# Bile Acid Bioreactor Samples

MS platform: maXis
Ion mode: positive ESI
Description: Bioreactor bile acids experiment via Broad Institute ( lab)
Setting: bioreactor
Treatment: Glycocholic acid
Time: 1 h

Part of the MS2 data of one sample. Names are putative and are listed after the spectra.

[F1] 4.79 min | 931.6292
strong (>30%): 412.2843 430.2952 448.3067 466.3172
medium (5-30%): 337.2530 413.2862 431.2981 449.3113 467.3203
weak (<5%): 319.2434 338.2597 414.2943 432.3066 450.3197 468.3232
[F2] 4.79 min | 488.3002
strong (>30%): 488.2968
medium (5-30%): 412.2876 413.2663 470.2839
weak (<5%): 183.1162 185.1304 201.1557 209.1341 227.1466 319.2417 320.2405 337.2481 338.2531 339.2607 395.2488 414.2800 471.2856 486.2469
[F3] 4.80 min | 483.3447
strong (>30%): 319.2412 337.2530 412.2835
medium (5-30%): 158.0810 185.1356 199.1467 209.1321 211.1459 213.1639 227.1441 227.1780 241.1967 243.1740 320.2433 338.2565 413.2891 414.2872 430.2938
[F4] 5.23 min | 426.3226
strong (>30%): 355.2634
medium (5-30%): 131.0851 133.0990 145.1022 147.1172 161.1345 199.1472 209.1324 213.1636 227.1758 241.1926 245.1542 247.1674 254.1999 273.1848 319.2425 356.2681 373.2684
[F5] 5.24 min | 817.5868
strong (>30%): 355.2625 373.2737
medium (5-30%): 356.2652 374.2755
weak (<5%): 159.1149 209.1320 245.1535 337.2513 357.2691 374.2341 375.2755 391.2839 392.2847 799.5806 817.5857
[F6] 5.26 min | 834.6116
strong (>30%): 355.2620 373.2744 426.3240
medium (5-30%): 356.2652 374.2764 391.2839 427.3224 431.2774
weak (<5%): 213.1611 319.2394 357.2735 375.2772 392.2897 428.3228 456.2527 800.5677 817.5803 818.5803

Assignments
F1 (931.6292): The ion is C52H87N2O12+. Class: Steroids and steroid derivatives.
Peak assignments: 337.2530 C24H33O+; 412.2843 C26H38NO3+; 430.2952 C26H40NO4+; 448.3067 C26H42NO5+; 466.3172 C26H44NO6+
F2 (488.3002): [M+Na]+ of C26H43NO6: glycocholic acid, CC(CCC(=O)NCC(=O)O)C1CCC2C3C(O)CC4CC(O)CCC4(C)C3CC(O)C12C, or an isomer much like it. Class: Steroids and steroid derivatives.
Possible structures for C26H43NO6 [M+Na]+ (probability): glycocholic acid, CC(CCC(=O)NCC(=O)O)C1CCC2C3C(O)CC4CC(O)CCC4(C)C3CC(O)C12C 48%; CC(CCC(=O)NCC(=O)O)C1CCC2C3(O)CCC4CC(O)CCC4(C)C3CC(O)C12C 7%; CC(CCC(=O)NCC(=O)O)C1CCC2C3CC(O)C4CC(O)CCC4(C)C3CC(O)C12C 4%; not listed 41%
Peak assignments: 209.1341 C16H17+; 337.2481 C22H34NaO+; 412.2876 C26H38NO3+; 413.2663 C24H38NaO4+; 470.2839 C26H41NNaO5+; 488.2968 C26H43NNaO6+ precursor
F3 (483.3447): [M+NH4]+ of C26H43NO6. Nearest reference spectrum glycocholic acid, CC(CCC(=O)NCC(=O)O)C1CCC2C3C(O)CC4CC(O)CCC4(C)C3CC(O)C12C; the fit is partial, so an isomer is as likely. Compound class: Lipids and lipid-like molecules / Steroids and steroid derivatives.
Peak assignments: 158.0810 C7H12NO3+; 199.1467 C15H19+; 209.1321 C16H17+; 213.1639 C16H21+; 227.1441 C16H19O+; 241.1967 C18H25+; 243.1740 C17H23O+; 337.2530 C24H33O+; 412.2835 C26H38NO3+; 430.2938 C26H40NO4+
F4 (426.3226): [M+NH4]+ of C24H40O5: cholic acid, CC(CCC(=O)O)C1CCC2C3C(O)CC4CC(O)CCC4(C)C3CC(O)C12C, or an isomer much like it.
Possible structures for C24H40O5 [M+NH4]+ (probability): cholic acid, CC(CCC(=O)O)C1CCC2C3C(O)CC4CC(O)CCC4(C)C3CC(O)C12C 44%; Muricholic acid, CC(CCC(=O)O)C1CCC2C3C(O)C(O)C4CC(O)CCC4(C)C3CCC12C 10%; CC(CCC(=O)O)C1C(O)CC2C3C(O)CC4CCCCC4(C)C3CC(O)C21C 7%; CC(CCC(=O)O)C1CC(O)C2C3CCC4CC(O)CCC4(C)C3C(O)CC12C 5%; 1,3,12-Trihydroxycholan-24-oic acid, CC(CCC(=O)O)C1CCC2C3CCC4CC(O)CC(O)C4(C)C3CC(O)C12C 4%; not listed 30%
Peak assignments: 131.0851 C10H11+; 145.1022 C11H13+; 147.1172 C11H15+; 199.1472 C15H19+; 209.1324 C16H17+; 213.1636 C16H21+; 355.2634 C24H35O2+
F5 (817.5868): The ion is C48H81O10+. Class: Steroids and steroid derivatives. Estimated probability 1.00.
Possible structures for C24H40O5 [2M+H]+ (probability): cholic acid, CC(CCC(=O)O)C1CCC2C3C(O)CC4CC(O)CCC4(C)C3CC(O)C12C 30%; not listed 70%
Peak assignments: 355.2625 C24H35O2+; 373.2737 C24H37O3+; 817.5857 C48H81O10+ precursor
F6 (834.6116): The ion is C48H84NO10+. Class: Steroids and steroid derivatives. Estimated probability 0.97.
Peak assignments: 355.2620 C24H35O2+; 373.2744 C24H37O3+; 391.2839 C24H39O4+; 426.3240 C24H44NO5+; 427.3224 C28H43O3+; 817.5803 C48H81O10+
